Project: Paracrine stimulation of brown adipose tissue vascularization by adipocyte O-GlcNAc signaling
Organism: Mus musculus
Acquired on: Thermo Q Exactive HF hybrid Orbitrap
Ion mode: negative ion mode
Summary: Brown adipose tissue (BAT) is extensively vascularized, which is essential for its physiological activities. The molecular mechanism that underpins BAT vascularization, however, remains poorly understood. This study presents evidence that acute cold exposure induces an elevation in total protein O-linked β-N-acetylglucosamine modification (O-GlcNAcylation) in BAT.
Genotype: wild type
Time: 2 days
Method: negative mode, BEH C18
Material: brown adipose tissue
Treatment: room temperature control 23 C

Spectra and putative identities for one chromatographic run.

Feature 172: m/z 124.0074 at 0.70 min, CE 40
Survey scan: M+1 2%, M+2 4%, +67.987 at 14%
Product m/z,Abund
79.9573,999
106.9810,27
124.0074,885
C2H7NO3S, seen as [M-H]-; assigned to Taurine, NCCS(=O)(=O)O. Confidence 0.93.
Ranked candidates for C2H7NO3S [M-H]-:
Taurine, NCCS(=O)(=O)O (93%)
not listed (7%)

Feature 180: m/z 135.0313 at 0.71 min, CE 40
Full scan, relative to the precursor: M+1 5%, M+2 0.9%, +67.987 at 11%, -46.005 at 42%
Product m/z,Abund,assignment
65.0145,63,C3HN2- loss of C2H2N2O
92.0254,999,C4H2N3- loss of HNCO
133.0157,27,
135.0314,676,precursor
The ion is C5H3N4O-. Confidence 1.00.

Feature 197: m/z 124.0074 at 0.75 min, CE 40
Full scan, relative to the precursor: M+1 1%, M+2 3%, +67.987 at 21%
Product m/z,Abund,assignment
79.9574,999,
106.9808,22,C2H3O3S- loss of NH3
124.0075,932,precursor
Taurine, C2H7NO3S, [M-H]-, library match (level 2). SMILES NCCS(=O)(=O)O. Compound class: Organic sulfonic acids and derivatives.

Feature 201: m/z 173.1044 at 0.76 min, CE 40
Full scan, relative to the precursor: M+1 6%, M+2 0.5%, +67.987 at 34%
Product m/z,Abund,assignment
131.0827,999,C5H11N2O2- loss of CH2N2
156.0780,23,
173.1044,50,precursor
C6H14N4O2, seen as [M-H]-; assigned to Arginine, NC(N)=NCCCC(N)C(=O)O. Confidence 0.92.
Ranked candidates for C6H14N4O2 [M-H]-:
Arginine, NC(N)=NCCCC(N)C(=O)O (92%)
not listed (8%)

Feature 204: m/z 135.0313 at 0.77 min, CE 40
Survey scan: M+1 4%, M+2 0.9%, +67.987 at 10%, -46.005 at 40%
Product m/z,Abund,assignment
65.0145,64,C3HN2- loss of C2H2N2O
92.0255,999,C4H2N3- loss of HNCO
133.0156,24,
135.0314,719,precursor
The ion is C5H3N4O-. Likely class: Imidazopyrimidines. Confidence 1.00.

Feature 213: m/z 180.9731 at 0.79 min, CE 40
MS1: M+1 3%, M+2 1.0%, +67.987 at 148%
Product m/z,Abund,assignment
68.9957,497,CF3- loss of C2HNaO4
78.9590,41,
84.9907,29,
86.9864,266,CHFNaO2- loss of C2F2O2
96.9697,51,
112.9857,999,C2F3O2- loss of CHNaO2
164.0439,22,
Likely formula C2HF3O2 ([M-H+HCOONa]-, ion C3HF3NaO4-). This ion alone may not settle the call. Confidence 0.92.

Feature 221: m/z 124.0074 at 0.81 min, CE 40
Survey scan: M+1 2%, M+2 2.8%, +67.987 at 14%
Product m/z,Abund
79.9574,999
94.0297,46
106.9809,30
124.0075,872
C2H7NO3S, seen as [M-H]-; assigned to Taurine, NCCS(=O)(=O)O. Confidence 0.95.
Ranked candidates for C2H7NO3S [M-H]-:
Taurine, NCCS(=O)(=O)O (95%)
not listed (5%)

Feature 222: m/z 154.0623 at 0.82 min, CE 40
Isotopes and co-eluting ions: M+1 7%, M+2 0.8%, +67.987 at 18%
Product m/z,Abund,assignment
56.9716,21,
58.9914,37,
60.9871,174,
67.0301,61,C3H3N2- loss of C3H5NO2
68.9957,296,
72.0091,95,C2H2NO2- loss of C4H6N2
80.0380,70,
81.0458,121,C4H5N2- loss of C2H3NO2
86.8753,29,
92.9654,20,
93.0458,798,C5H5N2- loss of CH3NO2
108.0568,81,C5H6N3- loss of CH2O2
109.0407,54,C5H5N2O- loss of CH3NO
110.0724,221,C5H8N3- loss of CO2
112.9857,287,
118.0411,48,C6H4N3- loss of 2 H2O
135.8542,25,
136.0519,103,C6H6N3O- loss of H2O
137.0358,473,C6H5N2O2- loss of NH3
154.0624,999,precursor
The ion is C6H8N3O2-. Confidence 1.00.

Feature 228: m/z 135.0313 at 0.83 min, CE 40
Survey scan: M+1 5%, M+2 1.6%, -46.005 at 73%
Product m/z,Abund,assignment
65.0145,56,C3HN2- loss of C2H2N2O
92.0255,999,C4H2N3- loss of HNCO
135.0314,769,precursor
The ion is C5H3N4O-. Likely class: Imidazopyrimidines. Confidence 1.00.

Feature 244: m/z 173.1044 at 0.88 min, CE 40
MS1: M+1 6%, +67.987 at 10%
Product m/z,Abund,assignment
131.0827,999,C5H11N2O2- loss of CH2N2
156.0779,27,
173.1043,54,precursor
C6H14N4O2, seen as [M-H]-; assigned to Arginine, NC(N)=NCCCC(N)C(=O)O. Confidence 0.92.
Ranked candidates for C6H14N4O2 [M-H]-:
Arginine, NC(N)=NCCCC(N)C(=O)O (92%)
not listed (8%)

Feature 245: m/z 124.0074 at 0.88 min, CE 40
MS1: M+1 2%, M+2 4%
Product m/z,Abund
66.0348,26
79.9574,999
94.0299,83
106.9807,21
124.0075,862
C2H7NO3S, seen as [M-H]-; assigned to Taurine, NCCS(=O)(=O)O. Likely class: Organic sulfonic acids and derivatives. Confidence 0.95.
Ranked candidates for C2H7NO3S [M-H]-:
Taurine, NCCS(=O)(=O)O (95%)
not listed (5%)

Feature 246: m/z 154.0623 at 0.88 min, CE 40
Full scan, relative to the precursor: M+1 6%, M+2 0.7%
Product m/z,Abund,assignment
61.9882,55,
67.0300,69,C3H3N2- loss of C3H5NO2
68.9957,51,
72.0091,106,C2H2NO2- loss of C4H6N2
80.0379,74,C4H4N2-•
81.0458,102,C4H5N2- (piece *Cc1c[nH]cn1)
93.0458,706,C5H5N2- loss of CH3NO2
108.0566,53,C5H6N3- loss of CH2O2
109.0406,39,C5H5N2O- loss of CH3NO
110.0724,173,C5H8N3- loss of CO2
112.9855,49,
126.0251,28,
136.0517,53,C6H6N3O- loss of H2O
137.0358,420,C6H5N2O2- loss of NH3
154.0624,999,precursor
histidine, C6H9N3O2, [M-H]-, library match (level 2). SMILES c1[nH]cnc1CC(N)C(=O)O. (Carboxylic acids and derivatives)

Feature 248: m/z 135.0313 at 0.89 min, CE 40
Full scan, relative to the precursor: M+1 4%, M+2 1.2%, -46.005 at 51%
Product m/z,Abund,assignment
65.0145,53,C3HN2- loss of C2H2N2O
66.0097,21,
92.0255,999,C4H2N3- loss of HNCO
135.0314,694,precursor
The ion is C5H3N4O-. Likely class: Imidazopyrimidines. Confidence 1.00.

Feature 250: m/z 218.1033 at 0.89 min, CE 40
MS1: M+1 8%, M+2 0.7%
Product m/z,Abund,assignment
71.0138,92,C3H3O2- loss of C6H13NO3
71.0502,159,C4H7O- (piece *C(C)(C)CO)
88.0404,999,C3H6NO2- loss of C6H10O3
99.0451,41,C5H7O2- loss of C4H9NO3
101.0452,20,
146.0824,525,C6H12NO3- (piece *NC(=O)C(O)C(C)(C)CO)
218.1034,318,precursor
[M-H]- of pantothenic acid (C9H17NO5); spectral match. CC(C)(CO)C(O)C(=O)NCCC(=O)O

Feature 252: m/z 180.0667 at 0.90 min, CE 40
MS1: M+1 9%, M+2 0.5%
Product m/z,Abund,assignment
72.0090,333,C2H2NO2- loss of C7H8O
74.0247,48,C2H4NO2- glycinate
93.0346,248,C6H5O- (piece *c1ccc(O)cc1)
106.0425,40,
111.8970,30,
119.0503,865,C8H7O- loss of CH3NO2
136.0767,32,C8H10NO- loss of CO2
163.0403,935,C9H7O3- loss of NH3
180.0668,999,precursor
Putatively Tyrosine (C9H11NO3, [M-H]-): NC(Cc1ccc(O)cc1)C(=O)O. (Organic acids and derivatives / Carboxylic acids and derivatives)

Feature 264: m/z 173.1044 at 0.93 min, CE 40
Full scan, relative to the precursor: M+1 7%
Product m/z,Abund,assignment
131.0827,999,C5H11N2O2- loss of CH2N2
156.0780,28,
173.1045,53,precursor
C6H14N4O2, seen as [M-H]-; assigned to Arginine, NC(N)=NCCCC(N)C(=O)O. Likely class: Carboxylic acids and derivatives. Confidence 0.92.
Ranked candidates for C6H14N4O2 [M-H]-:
Arginine, NC(N)=NCCCC(N)C(=O)O (92%)
not listed (8%)

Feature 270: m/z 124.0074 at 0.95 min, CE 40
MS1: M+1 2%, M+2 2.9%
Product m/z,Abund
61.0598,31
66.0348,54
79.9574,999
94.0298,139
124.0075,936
C2H7NO3S, seen as [M-H]-; assigned to Taurine, NCCS(=O)(=O)O. Likely class: Organic sulfonic acids and derivatives. Confidence 0.95.
Ranked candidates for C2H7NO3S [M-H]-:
Taurine, NCCS(=O)(=O)O (95%)
not listed (5%)

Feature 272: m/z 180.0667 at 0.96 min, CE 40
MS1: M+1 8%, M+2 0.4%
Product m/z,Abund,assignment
72.0091,247,C2H2NO2- loss of C7H8O
74.0246,35,C2H4NO2- glycinate
93.0346,296,C6H5O- (piece *c1ccc(O)cc1)
106.0425,41,
107.0502,26,C7H7O- (piece *Cc1ccc(O)cc1)
109.0295,17,
119.0503,687,C8H7O- loss of CH3NO2
134.0611,29,C8H8NO- loss of CH2O2
142.8900,17,
163.0403,834,C9H7O3- loss of NH3
180.0668,999,precursor
Tyrosine, C9H11NO3, [M-H]-, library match (level 2). SMILES NC(Cc1ccc(O)cc1)C(=O)O

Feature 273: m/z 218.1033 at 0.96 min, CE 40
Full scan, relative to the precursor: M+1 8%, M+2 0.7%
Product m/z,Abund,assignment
71.0138,111,C3H3O2- loss of C6H13NO3
71.0502,171,C4H7O- (piece *C(C)(C)CO)
88.0404,999,C3H6NO2- loss of C6H10O3
99.0452,54,C5H7O2- loss of C4H9NO3
116.0718,26,C5H10NO2- loss of C4H6O3
146.0825,489,C6H12NO3- (piece *NC(=O)C(O)C(C)(C)CO)
218.1035,273,precursor
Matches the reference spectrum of pantothenic acid. Formula C9H17NO5, ion [M-H]-, structure CC(C)(CO)C(O)C(=O)NCCC(=O)O. Stereochemistry is not determined. Compound class: Organooxygen compounds.

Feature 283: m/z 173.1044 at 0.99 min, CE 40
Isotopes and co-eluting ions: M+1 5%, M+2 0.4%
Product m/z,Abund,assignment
71.0138,20,
131.0828,999,C5H11N2O2- loss of CH2N2
156.0781,27,
173.1047,55,precursor
C6H14N4O2, seen as [M-H]-; assigned to Arginine, NC(N)=NCCCC(N)C(=O)O. Likely class: Carboxylic acids and derivatives. Confidence 0.92.
Ranked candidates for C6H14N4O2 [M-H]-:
Arginine, NC(N)=NCCCC(N)C(=O)O (92%)
not listed (8%)
